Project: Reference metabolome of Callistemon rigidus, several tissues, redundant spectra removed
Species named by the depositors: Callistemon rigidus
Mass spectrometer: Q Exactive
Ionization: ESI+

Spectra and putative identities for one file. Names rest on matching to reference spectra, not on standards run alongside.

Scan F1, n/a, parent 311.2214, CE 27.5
strong (>30%): 55.0551 [C4H7+] 67.0550 [C5H7+] 79.0549 [C6H7+] 81.0705 [C6H9+] 83.0861 [C6H11+] 93.0704 [C7H9+] 95.0496 [C6H7O+] 95.0859 [C7H11+] 97.1015 [C7H13+] 107.0860 [C8H11+] 125.0963 [C8H13O+] 163.1117 [C11H15O+] 181.0493 293.2112 [C18H29O3+]
Annotation: Ion formula C18H31O4+; adduct and structure open.

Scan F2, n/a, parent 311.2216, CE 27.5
strong (>30%): 55.0551 [C4H7+] 57.0707 [C4H9+] 67.0550 [C5H7+] 69.0707 [C5H9+] 79.0549 [C6H7+] 81.0705 [C6H9+] 83.0862 [C6H11+] 93.0705 [C7H9+] 95.0861 [C7H11+] 97.1017 [C7H13+] 135.0442 [C8H7O2+] 293.2107 [C18H29O3+]
medium (5-30%): 57.0344 [C3H5O+] 275.2004 [C18H27O2+]
Annotation: Ion formula C18H31O4+; adduct and structure open.

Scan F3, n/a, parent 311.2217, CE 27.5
strong (>30%): 55.0551 [C4H7+] 67.0551 [C5H7+] 69.0707 [C5H9+] 79.0549 [C6H7+] 81.0706 [C6H9+] 93.0705 [C7H9+] 95.0861 [C7H11+] 107.0860 [C8H11+] 109.1016 [C8H13+] 121.1015 [C9H13+] 275.2007 [C18H27O2+] 293.2110 [C18H29O3+]
medium (5-30%): 91.0548 [C7H7+] 281.0812
Annotation: Ion formula C18H31O4+; adduct and structure open. Class: Fatty Acyls.

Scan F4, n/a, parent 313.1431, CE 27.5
strong (>30%): 197.0960 [C14H13O+] 225.0907 [C15H13O2+] 257.1171 [C16H17O3+] 270.0885 [C16H14O4+•] 313.1436 [C19H21O4+ (precursor)]
medium (5-30%): 169.0647 [C12H9O+] 182.0727 [C13H10O+•] 229.0858 [C14H13O3+] 240.0778 [C15H12O3+•] 241.0857 [C15H13O3+] 253.1223 [C17H17O2+] 255.1013 [C16H15O3+] 281.1167 [C18H17O3+] 298.0837
Annotation: Ion formula C19H21O4+; adduct and structure open.

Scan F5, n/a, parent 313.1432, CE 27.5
strong (>30%): 91.0547 [C7H7+] 137.0597 [C8H9O2+] 151.0753 [C9H11O2+] 189.0909 [C12H13O2+]
medium (5-30%): 95.0496 119.0494 [C8H7O+] 128.0621 129.0700 [C10H9+] 157.0648 [C11H9O+] 174.0676 [C11H10O2+•] 221.0959 249.0909 253.1220 313.1429 [C19H21O4+ (precursor)]
Annotation: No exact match. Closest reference: 1-(4-hydroxy-3-methoxyphenyl)-6-methoxy-2,3-dimethyl-3,4-dihydro-1H-naphthalene-2,7-diol, COc1cc(C2c3cc(O)c(OC)cc3CC(C)C2(C)O)ccc1O ([M+H-H2O]+ 327.1591), shifted by -14.0157 (-CH2). Ion formula C19H21O4+. The scaffold is a hypothesis.

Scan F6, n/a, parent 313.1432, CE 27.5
strong (>30%): 103.0546 [C8H7+] 131.0493 [C9H7O+] 137.0597 [C8H9O2+] 149.0598 [C9H9O2+] 163.0754 [C10H11O2+] 164.0834 [C10H12O2+•] 189.0909 [C12H13O2+] 313.1437 [C19H21O4+ (precursor)]
medium (5-30%): 97.0653 [C6H9O+] 105.0703 [C8H9+] 107.0496 [C7H7O+] 133.0649 [C9H9O+] 151.0754 [C9H11O2+] 272.1039 [C16H16O4+•]
Annotation: Ion formula C19H21O4+; adduct and structure open.

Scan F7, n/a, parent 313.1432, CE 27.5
strong (>30%): 91.0548 [C7H7+] 103.0547 [C8H7+] 128.0622 [C10H8+•] 131.0493 [C9H7O+] 137.0598 [C8H9O2+] 143.0856 [C11H11+] 148.0518 [C9H8O2+•] 151.0754 [C9H11O2+] 161.0598 [C10H9O2+] 163.0754 [C10H11O2+] 171.0804 [C12H11O+] 189.0910 [C12H13O2+] 272.1043 [C16H16O4+•] 313.1434 [C19H21O4+ (precursor)]
Annotation: Ion formula C19H21O4+; adduct and structure open.

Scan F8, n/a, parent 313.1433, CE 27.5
strong (>30%): 123.0443 [C7H7O2+] 137.0598 [C8H9O2+] 151.0755 [C9H11O2+]
medium (5-30%): 69.0707 81.0706 91.0548 [C7H7+] 119.0494 [C8H7O+] 123.1170 143.0856 [C11H11+] 171.0806 [C12H11O+] 188.0832 189.0912 [C12H13O2+] 203.1067 [C13H15O2+] 313.1435 [C19H21O4+ (precursor)]
Annotation: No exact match. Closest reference: 1-(4-hydroxy-3-methoxyphenyl)-6-methoxy-2,3-dimethyl-3,4-dihydro-1H-naphthalene-2,7-diol, COc1cc(C2c3cc(O)c(OC)cc3CC(C)C2(C)O)ccc1O ([M+H-H2O]+ 327.1591), shifted by -14.0157 (-CH2). That gives C19H21O4+. The scaffold is a hypothesis.

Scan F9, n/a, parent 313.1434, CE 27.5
strong (>30%): 103.0546 [C8H7+] 128.0622 [C10H8+•] 137.0597 [C8H9O2+] 143.0855 [C11H11+] 149.0598 [C9H9O2+] 151.0754 [C9H11O2+] 161.0598 [C10H9O2+] 163.0753 [C10H11O2+] 171.0805 [C12H11O+] 189.0910 [C12H13O2+] 313.1427 [C19H21O4+ (precursor)]
medium (5-30%): 91.0548 [C7H7+] 123.0443 [C7H7O2+] 131.0492 [C9H7O+]
Annotation: Level 3: related to the [M+H]+ ion of 2-Methoxy-4-{(2S,3R)-7-methoxy-3-methyl-5-[(1E)-1-propen-1-yl]-2,3-dihydro-1-benzofuran-2-yl}phenol, CC=Cc1cc(OC)c2c(c1)C(C)C(c1ccc(O)c(OC)c1)O2, with -CH2 (-14.0157 Da). That gives C19H20O4 ([M+H]+). The formula is firmer than the structure.

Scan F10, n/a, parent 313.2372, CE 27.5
strong (>30%): 55.0551 [C4H7+] 67.0550 [C5H7+] 69.0706 [C5H9+] 79.0549 [C6H7+] 81.0706 [C6H9+] 91.0548 [C7H7+] 93.0704 [C7H9+] 95.0860 [C7H11+] 107.0860 [C8H11+] 109.1013 [C8H13+] 121.1015 [C9H13+] 137.0595 [C8H9O2+] 149.0598 [C9H9O2+] 277.2165 [C18H29O2+]
Annotation: Ion formula C18H33O4+; adduct and structure open. Class: Fatty Acyls.

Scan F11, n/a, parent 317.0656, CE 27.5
strong (>30%): 301.0340 [C15H9O7+] 302.0417 [C15H10O7+•] 317.0652 [C16H13O7+ (precursor)]
medium (5-30%): 137.0233 [C7H5O3+] 228.0415 274.0469 [C14H10O6+•] 303.0450
weak (<5%): 110.0365 153.0181 [C7H5O4+] 200.0468 229.0492 [C13H9O4+] 245.0443 [C13H9O5+] 257.0440 [C14H9O5+] 285.0389 [C15H9O6+]
Annotation: Putatively 3-O-methylquercetin (C16H12O7, [M+H]+): COc1c(-c2ccc(O)c(O)c2)oc2cc(O)cc(O)c2c1=O Ambiguous: Azaleatin (COc1cc(O)cc2oc(-c3ccc(O)c(O)c3)c(O)c(=O)c12) fits too. (Phenylpropanoids and polyketides > Flavonoids)

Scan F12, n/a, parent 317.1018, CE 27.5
strong (>30%): 103.0546 [C8H7+] 299.0912 [C17H15O5+]
medium (5-30%): 91.0548 [C7H7+] 121.0650 [C8H9O+] 131.0492 [C9H7O+] 137.0597 [C8H9O2+] 147.0440 [C9H7O2+] 149.0597 [C9H9O2+] 164.0833 [C10H12O2+•] 165.0547 [C9H9O3+] 167.0340 [C8H7O4+] 175.0388 [C10H7O3+] 193.0495 [C10H9O4+] 317.1017 [C17H17O6+ (precursor)]
Annotation: Likely formula C17H16O6 ([M+H]+, ion C17H17O6+).

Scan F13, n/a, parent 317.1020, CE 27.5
strong (>30%): 103.0547 [C8H7+] 175.0388 [C10H7O3+] 299.0913 [C17H15O5+]
medium (5-30%): 91.0548 [C7H7+] 121.0651 [C8H9O+] 131.0493 [C9H7O+] 137.0598 [C8H9O2+] 147.0440 [C9H7O2+] 149.0598 [C9H9O2+] 164.0833 [C10H12O2+•] 165.0547 [C9H9O3+] 167.0341 [C8H7O4+] 193.0499 [C10H9O4+] 317.1016 [C17H17O6+ (precursor)]
Annotation: Likely formula C17H16O6 ([M+H]+, ion C17H17O6+).

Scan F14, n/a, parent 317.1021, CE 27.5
strong (>30%): 103.0547 [C8H7+] 299.0913 [C17H15O5+]
medium (5-30%): 91.0548 [C7H7+] 121.0651 [C8H9O+] 131.0493 [C9H7O+] 137.0598 [C8H9O2+] 147.0441 [C9H7O2+] 149.0598 [C9H9O2+] 164.0833 [C10H12O2+•] 165.0548 [C9H9O3+] 167.0339 [C8H7O4+] 175.0389 [C10H7O3+] 193.0496 [C10H9O4+] 317.1015 [C17H17O6+ (precursor)]
Annotation: Likely formula C17H16O6 ([M+H]+, ion C17H17O6+).

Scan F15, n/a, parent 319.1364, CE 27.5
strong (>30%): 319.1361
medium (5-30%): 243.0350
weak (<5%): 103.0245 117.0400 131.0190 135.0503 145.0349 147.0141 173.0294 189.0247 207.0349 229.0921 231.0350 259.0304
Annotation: No annotation.

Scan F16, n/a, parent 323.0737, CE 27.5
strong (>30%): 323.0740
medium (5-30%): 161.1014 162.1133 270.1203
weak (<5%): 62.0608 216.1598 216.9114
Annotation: Not annotated.

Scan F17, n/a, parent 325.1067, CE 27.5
strong (>30%): 103.0546 [C8H7+] 131.0492 [C9H7O+] 137.0597 [C8H9O2+] 163.0754 [C10H11O2+] 164.0833 [C10H12O2+•] 307.0961 [C19H15O4+]
medium (5-30%): 81.0341 [C5H5O+] 147.0440 [C9H7O2+] 149.0597 [C9H9O2+] 163.0390 [C9H7O3+] 181.0494 [C9H9O4+] 201.0543 [C12H9O3+] 247.0755 [C17H11O2+] 325.1059 [C19H17O5+ (precursor)]
Annotation: Ion formula C19H17O5+; adduct and structure open.

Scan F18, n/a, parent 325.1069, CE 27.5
strong (>30%): 295.0964 [C18H15O4+] 325.1068 [C19H17O5+ (precursor)]
medium (5-30%): 67.0550 [C5H7+] 95.0497 [C6H7O+] 133.0649 [C9H9O+] 135.0441 [C8H7O2+] 163.0390 [C9H7O3+] 181.0495 [C9H9O4+] 252.0783 [C16H12O3+•] 281.0808 [C17H13O4+] 282.0885 [C17H14O4+•] 310.0833 [C18H14O5+•]
weak (<5%): 103.0547 [C8H7+] 309.0754 [C18H13O5+]
Annotation: Likely formula C19H16O5 ([M+H]+, ion C19H17O5+). Class: Flavonoids.

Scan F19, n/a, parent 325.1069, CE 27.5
strong (>30%): 103.0547 [C8H7+] 131.0493 [C9H7O+] 137.0598 [C8H9O2+] 151.0392 [C8H7O3+] 164.0833 [C10H12O2+•] 201.0547 [C12H9O3+] 325.1071 [C19H17O5+ (precursor)]
medium (5-30%): 135.0441 [C8H7O2+] 149.0599 [C9H9O2+] 163.0390 [C9H7O3+] 163.0754 [C10H11O2+] 173.0598 [C11H9O2+] 295.0962 [C18H15O4+] 307.0965 [C19H15O4+]
Annotation: Ion formula C19H17O5+; adduct and structure open.

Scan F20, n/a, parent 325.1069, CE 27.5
strong (>30%): 103.0546 [C8H7+] 131.0492 [C9H7O+] 137.0597 [C8H9O2+] 164.0833 [C10H12O2+•] 307.0967 [C19H15O4+]
medium (5-30%): 147.0441 [C9H7O2+] 149.0598 [C9H9O2+] 163.0390 [C9H7O3+] 163.0753 [C10H11O2+] 201.0546 [C12H9O3+] 219.0802 [C16H11O+] 247.0753 [C17H11O2+] 275.0706 [C18H11O3+] 325.1057 [C19H17O5+ (precursor)]
Annotation: Ion formula C19H17O5+; adduct and structure open.

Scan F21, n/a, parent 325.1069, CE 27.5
strong (>30%): 103.0546 [C8H7+] 131.0492 [C9H7O+] 137.0597 [C8H9O2+] 164.0832 [C10H12O2+•]
medium (5-30%): 69.0707 [C5H9+] 81.0705 [C6H9+] 95.0861 [C7H11+] 135.0440 [C8H7O2+] 149.0598 [C9H9O2+] 163.0390 [C9H7O3+] 163.0754 [C10H11O2+] 201.0545 [C12H9O3+] 307.0964 [C19H15O4+] 325.1059 [C19H17O5+ (precursor)]
Annotation: Ion formula C19H17O5+; adduct and structure open.

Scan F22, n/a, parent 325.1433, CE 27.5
strong (>30%): 137.0598 [C8H9O2+] 325.1431 [C20H21O4+ (precursor)]
medium (5-30%): 91.0548 [C7H7+] 103.0547 [C8H7+] 122.0365 149.0598 [C9H9O2+] 151.0754 [C9H11O2+] 163.0391 [C9H7O3+] 164.0832 201.0910 [C13H13O2+] 233.0960 [C17H13O+] 261.0910 [C18H13O2+] 283.0963 [C17H15O4+] 293.1169 [C19H17O3+]
Annotation: Ion formula C20H21O4+; adduct and structure open.

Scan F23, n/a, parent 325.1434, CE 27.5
strong (>30%): 103.0547 [C8H7+] 105.0703 [C8H9+] 131.0493 [C9H7O+] 133.0649 [C9H9O+] 137.0597 [C8H9O2+] 161.0598 [C10H9O2+] 163.0755 [C10H11O2+] 164.0833 [C10H12O2+•] 186.0677 [C12H10O2+•] 201.0910 [C13H13O2+] 325.1434 [C20H21O4+ (precursor)]
medium (5-30%): 149.0598 [C9H9O2+] 151.0392 [C8H7O3+] 201.0545 [C12H9O3+]
Annotation: Ion formula C20H21O4+; adduct and structure open.

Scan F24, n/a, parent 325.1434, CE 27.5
strong (>30%): 137.0598 [C8H9O2+] 325.1432 [C20H21O4+ (precursor)]
medium (5-30%): 91.0548 [C7H7+] 103.0547 [C8H7+] 122.0366 131.0493 [C9H7O+] 151.0754 [C9H11O2+] 164.0834 201.0911 [C13H13O2+] 233.0963 [C17H13O+] 261.0908 [C18H13O2+] 265.1223 [C18H17O2+] 283.0964 [C17H15O4+] 293.1168 [C19H17O3+]
Annotation: Ion formula C20H21O4+; adduct and structure open.

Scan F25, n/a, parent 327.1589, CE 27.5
strong (>30%): 98.9847 133.0649 [C9H9O+] 137.0597 [C8H9O2+] 163.0754 [C10H11O2+]
medium (5-30%): 103.0547 [C8H7+] 105.0703 [C8H9+] 122.0364 131.0493 [C9H7O+] 135.0804 [C9H11O+] 145.0647 [C10H9O+] 151.0754 [C9H11O2+] 174.9921 295.1324 [C19H19O3+] 327.1590 [C20H23O4+ (precursor)]
Annotation: Ion formula C20H23O4+; adduct and structure open.
Chance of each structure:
- 0.30 Secoisolariciresinol, COc1cc(CC(CO)C(CO)Cc2ccc(O)c(OC)c2)ccc1O as [M+H-2H2O]+
- 0.03 COc1ccc2c(c1)CC(C1COc3ccc(OC)cc3C1)CO2 as [M+H]+
- 0.67 none of these

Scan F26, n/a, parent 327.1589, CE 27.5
strong (>30%): 151.0754 [C9H11O2+] 163.0754 [C10H11O2+] 175.0755 [C11H11O2+] 178.0989 [C11H14O2+•]
medium (5-30%): 91.0548 [C7H7+] 98.9847 107.0495 [C7H7O+] 121.0652 [C8H9O+] 137.0598 [C8H9O2+] 149.0598 [C9H9O2+] 165.0912 [C10H13O2+] 189.0911 [C12H13O2+] 203.1067 [C13H15O2+] 327.1592 [C20H23O4+ (precursor)]
Annotation: Ion formula C20H23O4+; adduct and structure open.

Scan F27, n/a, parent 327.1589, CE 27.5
strong (>30%): 98.9846 133.0648 [C9H9O+] 137.0597 [C8H9O2+] 163.0754 [C10H11O2+]
medium (5-30%): 91.0548 [C7H7+] 103.0546 [C8H7+] 105.0702 [C8H9+] 122.0363 131.0492 [C9H7O+] 135.0805 [C9H11O+] 151.0753 [C9H11O2+] 174.9922 277.0859 295.1324 [C19H19O3+]
Annotation: Ion formula C20H23O4+; adduct and structure open.
Chance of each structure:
- 0.30 Secoisolariciresinol, COc1cc(CC(CO)C(CO)Cc2ccc(O)c(OC)c2)ccc1O as [M+H-2H2O]+
- 0.05 CC=Cc1cc(OC)c2c(c1)C(C)C(c1ccc(O)c(OC)c1)O2 as [M+H]+
- 0.65 none of these

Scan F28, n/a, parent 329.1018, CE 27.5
strong (>30%): 98.9846 137.0597 [C8H9O2+] 311.0916 [C18H15O5+] 314.0779 [C17H14O6+•] 329.1017 [C18H17O6+ (precursor)]
medium (5-30%): 103.0546 [C8H7+] 131.0492 [C9H7O+] 145.0648 [C10H9O+] 159.0807 [C11H11O+] 163.0754 [C10H11O2+] 179.0338 [C9H7O4+] 205.0858 [C12H13O3+] 311.1269 313.0702 [C17H13O6+]
Annotation: Likely formula C18H16O6 ([M+H]+, ion C18H17O6+).

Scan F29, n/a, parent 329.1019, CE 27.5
strong (>30%): 98.9846 311.0911 [C18H15O5+]
medium (5-30%): 121.0287 [C7H5O2+] 149.0232 [C8H5O3+] 174.9922 179.0338 [C9H7O4+] 281.0808 [C17H13O4+] 312.0944
weak (<5%): 133.0648 [C9H9O+] 135.0439 [C8H7O2+] 197.0450 [C9H9O5+] 238.0620 266.0584 268.0729
Annotation: Likely formula C18H16O6 ([M+H]+, ion C18H17O6+).

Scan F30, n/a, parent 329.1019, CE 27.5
strong (>30%): 69.0343 [C4H5O+] 164.0832 [C10H12O2+•] 165.0183 [C8H5O4+] 297.0755 [C17H13O5+] 311.0912 [C18H15O5+] 329.1017 [C18H17O6+ (precursor)]
medium (5-30%): 98.9846 133.0649 [C9H9O+] 135.0441 [C8H7O2+] 137.0597 [C8H9O2+] 149.0598 [C9H9O2+] 151.0390 [C8H7O3+] 183.0288 [C8H7O5+] 269.0807 [C16H13O4+]
Annotation: Ion formula C18H17O6+; adduct and structure open.
